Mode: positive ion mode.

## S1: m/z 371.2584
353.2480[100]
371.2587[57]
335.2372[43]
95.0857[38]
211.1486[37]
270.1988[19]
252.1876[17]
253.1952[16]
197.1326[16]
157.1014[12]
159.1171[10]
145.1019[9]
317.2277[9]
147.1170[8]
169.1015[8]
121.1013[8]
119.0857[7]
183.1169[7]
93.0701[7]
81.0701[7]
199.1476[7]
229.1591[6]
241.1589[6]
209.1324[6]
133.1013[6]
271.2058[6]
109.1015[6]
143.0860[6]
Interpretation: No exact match. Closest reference: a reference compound, CC(C=CC(=O)O)C1CCC2C3C(O)CC4CC(O)CCC4(C)C3CCC12C ([M+H-H2O]+ 373.2737), shifted by -2.0157 (-H2). Ion formula C24H35O3+. The formula is firmer than the structure. RT 198 s.

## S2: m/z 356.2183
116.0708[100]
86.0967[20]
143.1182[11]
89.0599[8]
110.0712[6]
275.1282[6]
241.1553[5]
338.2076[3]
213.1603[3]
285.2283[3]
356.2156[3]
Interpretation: Likely formula C17H29N3O5 ([M+H]+, ion C17H30N3O5+). Likely class: Carboxylic acids and derivatives. Confidence 0.92. RT 150 s.

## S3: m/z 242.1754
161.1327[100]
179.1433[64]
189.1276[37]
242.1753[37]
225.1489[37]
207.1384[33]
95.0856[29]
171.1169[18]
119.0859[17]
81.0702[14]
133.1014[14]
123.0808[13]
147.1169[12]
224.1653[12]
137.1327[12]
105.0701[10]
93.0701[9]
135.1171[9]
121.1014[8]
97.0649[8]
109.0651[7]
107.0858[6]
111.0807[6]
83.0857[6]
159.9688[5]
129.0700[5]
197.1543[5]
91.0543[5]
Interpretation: The ion is C13H24NO3+. Confidence 0.99. RT 191 s.

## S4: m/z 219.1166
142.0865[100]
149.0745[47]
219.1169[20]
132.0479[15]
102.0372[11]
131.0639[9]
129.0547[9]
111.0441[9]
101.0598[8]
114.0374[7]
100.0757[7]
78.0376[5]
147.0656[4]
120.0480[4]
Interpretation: The ion is C9H19N2O2S+. Likely class: Carboxylic acids and derivatives. Confidence 0.98. RT 159 s.

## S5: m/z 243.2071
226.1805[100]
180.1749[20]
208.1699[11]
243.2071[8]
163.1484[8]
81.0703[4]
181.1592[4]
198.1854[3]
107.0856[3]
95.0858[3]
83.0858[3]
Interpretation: Likely formula C13H26N2O2 ([M+H]+, ion C13H27N2O2+). Likely class: Fatty Acyls. Confidence 0.90. RT 182 s.
Possible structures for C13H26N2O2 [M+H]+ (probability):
tridecanediamide, NC(=O)CCCCCCCCCCCC(N)=O (0.39)
none of these (0.61)

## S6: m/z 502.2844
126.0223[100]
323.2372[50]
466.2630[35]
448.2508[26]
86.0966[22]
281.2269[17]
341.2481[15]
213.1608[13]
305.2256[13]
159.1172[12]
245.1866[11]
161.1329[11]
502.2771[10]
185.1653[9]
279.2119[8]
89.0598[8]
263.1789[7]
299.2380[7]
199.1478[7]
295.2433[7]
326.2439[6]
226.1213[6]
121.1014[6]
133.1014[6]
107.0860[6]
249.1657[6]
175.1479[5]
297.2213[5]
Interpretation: Likely formula C25H43NO7S ([M+H]+, ion C25H44NO7S+). Likely class: Steroids and steroid derivatives. Confidence 0.93. RT 153 s.
Possible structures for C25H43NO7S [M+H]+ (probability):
CC(CC(=O)NCCS(=O)(=O)O)C1CCC2C3C(O)C(O)C4CC(O)CCC4(C)C3CCC12C (in silico) (0.13)
CC(CC(=O)NCCS(=O)(=O)O)C1CCC2C3C(O)CC4CC(O)CCC4(C)C3CC(O)C12C (0.06)
CC12CCC(O)CC1CC(O)C1C2CCC2(C)C(C(CO)CC(=O)NCCS(=O)(=O)O)CCC12 (in silico) (0.03)
none of these (0.78)

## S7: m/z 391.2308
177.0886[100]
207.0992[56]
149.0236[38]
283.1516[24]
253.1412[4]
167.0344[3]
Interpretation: [M+H]+ of Hexa(methoxymethyl)melamine (C15H30N6O6); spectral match. COCN(COC)c1nc(N(COC)COC)nc(N(COC)COC)n1. RT 203 s.

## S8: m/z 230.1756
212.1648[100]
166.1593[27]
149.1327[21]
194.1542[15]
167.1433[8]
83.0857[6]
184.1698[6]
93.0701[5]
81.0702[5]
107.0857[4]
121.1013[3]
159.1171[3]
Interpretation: Likely formula C12H23NO3 ([M+H]+, ion C12H24NO3+). Likely class: Fatty Acyls. Confidence 0.98. RT 194 s.
Possible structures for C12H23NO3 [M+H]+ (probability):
12-amino-12-oxododecanoic acid, NC(=O)CCCCCCCCCCC(=O)O (in silico) (0.21)
none of these (0.79)

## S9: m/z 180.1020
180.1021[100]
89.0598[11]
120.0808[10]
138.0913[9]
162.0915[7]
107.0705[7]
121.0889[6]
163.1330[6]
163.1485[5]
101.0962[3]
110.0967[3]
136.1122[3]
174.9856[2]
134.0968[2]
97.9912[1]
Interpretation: The ion is C10H14NO2+. May be an in-source fragment. Confidence 0.96. RT 152 s.

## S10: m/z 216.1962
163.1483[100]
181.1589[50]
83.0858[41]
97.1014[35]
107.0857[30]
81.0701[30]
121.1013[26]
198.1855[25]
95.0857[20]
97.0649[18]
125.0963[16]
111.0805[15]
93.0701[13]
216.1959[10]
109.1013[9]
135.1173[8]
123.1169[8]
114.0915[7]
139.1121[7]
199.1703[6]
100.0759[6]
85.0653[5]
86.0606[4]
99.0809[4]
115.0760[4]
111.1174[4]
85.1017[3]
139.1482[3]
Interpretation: The ion is C12H26NO2+. Confidence 1.00. RT 200 s.

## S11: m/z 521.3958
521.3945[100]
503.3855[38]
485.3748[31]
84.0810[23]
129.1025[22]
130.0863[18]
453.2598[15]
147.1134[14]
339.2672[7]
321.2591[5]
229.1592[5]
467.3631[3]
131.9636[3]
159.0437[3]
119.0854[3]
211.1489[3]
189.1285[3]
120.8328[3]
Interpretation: Likely formula C30H52N2O5 ([M+H]+, ion C30H53N2O5+). Likely class: Steroids and steroid derivatives. Confidence 0.93. RT 214 s.

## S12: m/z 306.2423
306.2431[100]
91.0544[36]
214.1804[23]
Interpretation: The ion is C19H32NO2+. Confidence 0.92. RT 177 s.

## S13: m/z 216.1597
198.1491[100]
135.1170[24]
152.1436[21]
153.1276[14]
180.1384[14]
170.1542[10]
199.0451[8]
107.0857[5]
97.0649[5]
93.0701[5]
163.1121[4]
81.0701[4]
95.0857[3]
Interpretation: Likely formula C11H21NO3 ([M+H]+, ion C11H22NO3+). Confidence 1.00. RT 171 s.
Possible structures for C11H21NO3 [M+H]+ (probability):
11-amino-11-oxoundecanoic acid, NC(=O)CCCCCCCCCC(=O)O (in silico) (0.19)
11-amino-2-oxoundecanoic acid, NCCCCCCCCCC(=O)C(=O)O (0.03)
none of these (0.78)

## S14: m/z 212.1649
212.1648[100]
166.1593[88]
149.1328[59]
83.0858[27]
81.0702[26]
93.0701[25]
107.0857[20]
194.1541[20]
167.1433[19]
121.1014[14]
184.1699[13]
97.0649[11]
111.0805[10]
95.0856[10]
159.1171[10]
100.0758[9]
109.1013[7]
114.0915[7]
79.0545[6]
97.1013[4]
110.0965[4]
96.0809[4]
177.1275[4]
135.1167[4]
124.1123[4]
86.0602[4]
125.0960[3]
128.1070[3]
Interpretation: The ion is C12H22NO2+. Confidence 1.00. RT 194 s.

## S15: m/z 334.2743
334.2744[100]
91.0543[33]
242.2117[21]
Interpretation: Likely formula C21H36NO2 ([M]+, ion C21H36NO2+). Confidence 0.93. RT 216 s.
Possible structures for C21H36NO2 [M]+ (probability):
C[N+](C)(CCCCCCCCCCCC(=O)O)Cc1ccccc1 (in silico) (0.15)
benzyl-(2-decoxy-2-oxoethyl)-dimethylazanium, CCCCCCCCCCOC(=O)C[N+](C)(C)Cc1ccccc1 (0.05)
none of these (0.80)

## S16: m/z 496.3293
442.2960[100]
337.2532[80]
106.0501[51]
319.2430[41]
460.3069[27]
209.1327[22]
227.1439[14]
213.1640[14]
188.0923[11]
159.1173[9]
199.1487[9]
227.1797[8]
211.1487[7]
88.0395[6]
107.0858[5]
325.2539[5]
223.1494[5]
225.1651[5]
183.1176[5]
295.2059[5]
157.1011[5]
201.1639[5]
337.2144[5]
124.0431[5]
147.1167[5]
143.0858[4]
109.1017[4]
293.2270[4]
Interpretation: Neutral formula C27H45NO7 ([M+H]+); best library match Ser-CA, SMILES CC(CCC(=O)NC(CO)C(=O)O)C1CCC2C3C(O)CC4CC(O)CCC4(C)C3CC(O)C12C. (Lipids and lipid-like molecules > Steroids and steroid derivatives). RT 213 s.

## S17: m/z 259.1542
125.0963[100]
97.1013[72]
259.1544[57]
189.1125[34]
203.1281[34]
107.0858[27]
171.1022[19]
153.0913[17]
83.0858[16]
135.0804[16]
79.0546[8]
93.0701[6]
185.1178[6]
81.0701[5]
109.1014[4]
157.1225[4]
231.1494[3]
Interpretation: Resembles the [M+H]+ spectrum of Diethyl 2-methyl-3-oxosuccinate (CCOC(=O)C(=O)C(C)C(=O)OCC, m/z 203.0914); the precursor differs by +C4H8. Formula C13H22O5, [M+H]+. Treat the relationship as a lead only. RT 185 s.

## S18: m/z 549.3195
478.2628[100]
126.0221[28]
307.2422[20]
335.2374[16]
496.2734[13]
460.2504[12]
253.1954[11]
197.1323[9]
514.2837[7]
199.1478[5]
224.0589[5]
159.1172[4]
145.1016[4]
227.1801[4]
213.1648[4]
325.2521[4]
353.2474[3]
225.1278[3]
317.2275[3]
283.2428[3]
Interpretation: Likely formula C26H45NO8S ([M+NH4]+, ion C26H49N2O8S+). Likely class: Steroids and steroid derivatives. Confidence 0.70. RT 178 s.
Possible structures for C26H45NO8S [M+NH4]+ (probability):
CC(CC(O)C(=O)NCCS(=O)(=O)O)C1CCC2C3C(O)CC4CC(O)CCC4(C)C3CC(O)C12C (0.11)
CC(CC(O)C(=O)NCCS(=O)(=O)O)C1CC(O)C2C3C(O)CC4CC(O)CCC4(C)C3CCC12C (0.03)
none of these (0.86)

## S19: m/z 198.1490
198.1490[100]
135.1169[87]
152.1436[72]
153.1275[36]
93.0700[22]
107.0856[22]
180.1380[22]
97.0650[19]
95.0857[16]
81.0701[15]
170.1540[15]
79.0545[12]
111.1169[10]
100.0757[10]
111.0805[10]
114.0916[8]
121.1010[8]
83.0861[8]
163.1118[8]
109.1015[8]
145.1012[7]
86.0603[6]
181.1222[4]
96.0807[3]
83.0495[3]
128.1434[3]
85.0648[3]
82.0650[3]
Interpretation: The ion is C11H20NO2+. Confidence 1.00. RT 171 s.

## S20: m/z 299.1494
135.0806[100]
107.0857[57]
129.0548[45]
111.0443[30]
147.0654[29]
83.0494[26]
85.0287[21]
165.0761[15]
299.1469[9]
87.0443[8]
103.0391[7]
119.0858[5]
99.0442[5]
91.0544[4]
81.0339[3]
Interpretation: Likely formula C15H22O6 ([M+H]+, ion C15H23O6+). Confidence 0.98. RT 149 s.
Possible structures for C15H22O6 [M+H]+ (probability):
Cc1ccc(C2OCC(O)C(C(O)C(O)CO)O2)cc1C (0.17)
Cc1ccc(C2OC(CO)C(O)C(C(O)CO)O2)cc1C (0.08)
Cc1ccc(C2OCC(O)C(C(O)C(O)CO)O2)c(C)c1 (0.06)
none of these (0.69)

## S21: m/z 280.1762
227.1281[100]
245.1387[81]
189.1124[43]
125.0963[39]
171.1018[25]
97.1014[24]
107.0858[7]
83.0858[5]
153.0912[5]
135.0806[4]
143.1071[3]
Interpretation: Likely formula C12H22O6 ([M+NH4]+, ion C12H26NO6+). Confidence 0.99. RT 148 s.

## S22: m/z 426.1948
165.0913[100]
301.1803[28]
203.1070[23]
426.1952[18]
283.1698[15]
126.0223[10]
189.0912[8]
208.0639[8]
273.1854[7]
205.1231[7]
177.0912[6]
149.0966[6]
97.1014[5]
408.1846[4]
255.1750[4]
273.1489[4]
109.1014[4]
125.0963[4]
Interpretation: The ion is C21H32NO6S+. Confidence 0.90. RT 189 s.

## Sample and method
Sample origin: Mus musculus
Mass spectrometer: Q Exactive
Material: feces
Dataset: IHCair BSH mouse fecal QE
Tags: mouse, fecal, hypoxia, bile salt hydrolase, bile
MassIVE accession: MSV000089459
